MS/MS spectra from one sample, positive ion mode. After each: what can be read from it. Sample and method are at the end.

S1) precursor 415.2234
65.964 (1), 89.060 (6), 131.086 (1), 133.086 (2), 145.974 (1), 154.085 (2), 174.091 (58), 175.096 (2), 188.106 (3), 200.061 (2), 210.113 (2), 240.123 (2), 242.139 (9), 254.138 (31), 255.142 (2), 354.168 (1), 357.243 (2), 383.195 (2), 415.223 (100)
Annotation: C23H30N2O5, [M+H]+: Methyle reserpate or an isomer (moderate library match). COC(=O)C1C2CC3c4[nH]c5cc(OC)ccc5c4CCN3CC2CC(O)C1OC. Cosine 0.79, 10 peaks. tR 157 s.
Peak formulas, by exact mass: 174.091 C11H12NO+; 210.113 C11H16NO3+; 240.123 C12H18NO4+; 242.139 C12H20NO4+; 254.138 C13H20NO4+; 383.195 C22H27N2O4+ (loss of CH4O); 415.223 C23H31N2O5+ (precursor)

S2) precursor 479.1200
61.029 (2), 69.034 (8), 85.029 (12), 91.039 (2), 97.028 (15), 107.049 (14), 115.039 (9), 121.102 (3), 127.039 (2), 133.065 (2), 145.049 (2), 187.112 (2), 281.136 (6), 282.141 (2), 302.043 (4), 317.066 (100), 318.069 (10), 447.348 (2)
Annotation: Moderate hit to Isorhamnetin-3-O-glucoside, COc1cc(-c2oc3cc(O)cc(O)c3c(=O)c2OC2OC(CO)C(O)C(O)C2O)ccc1O; C22H22O12 as [M+H]+. The formula is firmer than the structure. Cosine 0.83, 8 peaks. tR 156 s.
Peak formulas, by exact mass: 61.029 C2H5O2+; 69.034 C4H5O+; 85.029 C4H5O2+; 97.028 C5H5O2+; 127.039 C6H7O3+; 317.066 C16H13O7+

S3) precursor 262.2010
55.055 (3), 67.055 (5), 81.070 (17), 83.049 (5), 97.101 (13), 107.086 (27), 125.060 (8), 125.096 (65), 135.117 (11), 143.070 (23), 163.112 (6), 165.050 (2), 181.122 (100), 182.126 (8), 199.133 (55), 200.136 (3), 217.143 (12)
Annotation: Likely formula C13H24O4 ([M+NH4]+, ion C13H28NO4+). (p = 0.99). tR 153 s.
Structure candidates for C13H24O4 [M+NH4]+, most likely first: ethyl homononactate, CCOC(=O)C(C)C1CCC(CC(O)CC)O1 0.45; not listed 0.55
Peak formulas, by exact mass: 67.055 C5H7+; 81.070 C6H9+; 83.049 C5H7O+; 97.101 C7H13+; 107.086 C8H11+; 125.060 C7H9O2+; 125.096 C8H13O+; 135.117 C10H15+; 143.070 C7H11O3+; 163.112 C11H15O+ (loss of C2H13NO3); 181.122 C11H17O2+ (loss of C2H11NO2); 199.133 C11H19O3+ (loss of C2H9NO); 217.143 C11H21O4+ (loss of C2H7N)

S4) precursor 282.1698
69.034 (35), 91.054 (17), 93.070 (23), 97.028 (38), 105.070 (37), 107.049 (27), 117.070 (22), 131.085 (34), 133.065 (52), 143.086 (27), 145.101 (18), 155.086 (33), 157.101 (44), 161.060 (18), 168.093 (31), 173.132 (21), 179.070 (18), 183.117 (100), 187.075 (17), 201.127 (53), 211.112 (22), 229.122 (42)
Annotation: Likely formula C15H20O4 ([M+NH4]+, ion C15H24NO4+). (p = 0.99). tR 156 s.
Peak formulas, by exact mass: 69.034 C4H5O+; 91.054 C7H7+; 93.070 C7H9+; 97.028 C5H5O2+; 105.070 C8H9+; 107.049 C7H7O+; 117.070 C9H9+; 131.085 C10H11+; 133.065 C9H9O+; 143.086 C11H11+; 145.101 C11H13+; 155.086 C12H11+; 157.101 C12H13+; 168.093 C13H12+•; 173.132 C13H17+; 179.070 C10H11O3+; 183.117 C14H15+ (loss of CH9NO4); 187.075 C12H11O2+ (loss of C3H13NO2); 201.127 C14H17O+ (loss of CH7NO3); 211.112 C15H15O+ (loss of H9NO3); 229.122 C15H17O2+ (loss of 2 H2O + NH3)

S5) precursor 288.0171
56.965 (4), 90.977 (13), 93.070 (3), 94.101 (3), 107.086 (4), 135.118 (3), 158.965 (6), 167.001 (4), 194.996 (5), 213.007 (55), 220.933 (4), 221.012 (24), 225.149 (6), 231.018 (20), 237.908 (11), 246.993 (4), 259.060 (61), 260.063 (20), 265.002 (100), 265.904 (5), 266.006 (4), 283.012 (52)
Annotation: No annotation. tR 155 s.

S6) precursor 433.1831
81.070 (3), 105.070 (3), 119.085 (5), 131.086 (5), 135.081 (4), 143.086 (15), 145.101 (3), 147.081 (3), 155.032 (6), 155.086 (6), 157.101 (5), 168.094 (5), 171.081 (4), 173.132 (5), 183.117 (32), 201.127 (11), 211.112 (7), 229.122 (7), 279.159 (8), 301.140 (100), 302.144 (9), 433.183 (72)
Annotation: Ion formula C21H30NaO8+; adduct and structure open. (p = 0.99). tR 159 s.
Peak formulas, by exact mass: 119.085 C9H11+; 131.086 C10H11+; 143.086 C11H11+; 155.032 C5H8NaO4+; 155.086 C12H11+; 157.101 C12H13+; 173.132 C13H17+; 183.117 C14H15+; 201.127 C14H17O+; 211.112 C15H15O+; 229.122 C15H17O2+; 279.159 C16H23O4+; 301.140 C16H22NaO4+; 433.183 C21H30NaO8+ (precursor)

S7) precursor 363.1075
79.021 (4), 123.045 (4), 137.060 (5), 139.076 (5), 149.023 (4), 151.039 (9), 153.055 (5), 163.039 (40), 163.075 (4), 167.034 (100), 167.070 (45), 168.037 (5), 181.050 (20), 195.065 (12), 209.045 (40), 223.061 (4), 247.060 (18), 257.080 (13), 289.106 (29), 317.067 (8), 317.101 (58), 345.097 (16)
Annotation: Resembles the [M+H]+ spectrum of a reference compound (COc1cc(O)c2c(c1)OC(c1ccc(O)c(O)c1)C(=O)C2O, m/z 319.0812); the precursor differs by +C2H4O. That gives C18H18O8 ([M+H]+). The link is tentative. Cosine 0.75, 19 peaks. tR 158 s.
Peak formulas, by exact mass: 123.045 C7H7O2+; 139.076 C8H11O2+; 151.039 C8H7O3+; 153.055 C8H9O3+; 163.039 C9H7O3+; 167.034 C8H7O4+; 167.070 C9H11O3+; 181.050 C9H9O4+; 195.065 C10H11O4+; 209.045 C10H9O5+; 247.060 C13H11O5+; 257.080 C15H13O4+; 289.106 C16H17O5+ (loss of C2H2O3); 317.101 C17H17O6+ (loss of CH2O2); 345.097 C18H17O7+ (loss of H2O)

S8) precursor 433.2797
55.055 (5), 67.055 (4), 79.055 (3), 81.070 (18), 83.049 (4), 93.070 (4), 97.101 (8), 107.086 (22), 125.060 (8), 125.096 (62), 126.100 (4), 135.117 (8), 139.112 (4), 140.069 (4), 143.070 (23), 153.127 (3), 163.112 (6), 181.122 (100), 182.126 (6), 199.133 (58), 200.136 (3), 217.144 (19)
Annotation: Ion formula C22H41O8+; adduct and structure open. (p = 1.00). tR 151 s.
Peak formulas, by exact mass: 55.055 C4H7+; 81.070 C6H9+; 83.049 C5H7O+; 97.101 C7H13+; 107.086 C8H11+; 125.060 C7H9O2+; 125.096 C8H13O+; 135.117 C10H15+; 139.112 C9H15O+; 143.070 C7H11O3+; 163.112 C11H15O+; 181.122 C11H17O2+; 199.133 C11H19O3+; 217.144 C11H21O4+

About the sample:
Instrument: Q-Exactive plus
Run type: standard
Method: MS1 resolution 35K, TOP4
Dose: concentration level 1
Material: NIH standard mixture
Data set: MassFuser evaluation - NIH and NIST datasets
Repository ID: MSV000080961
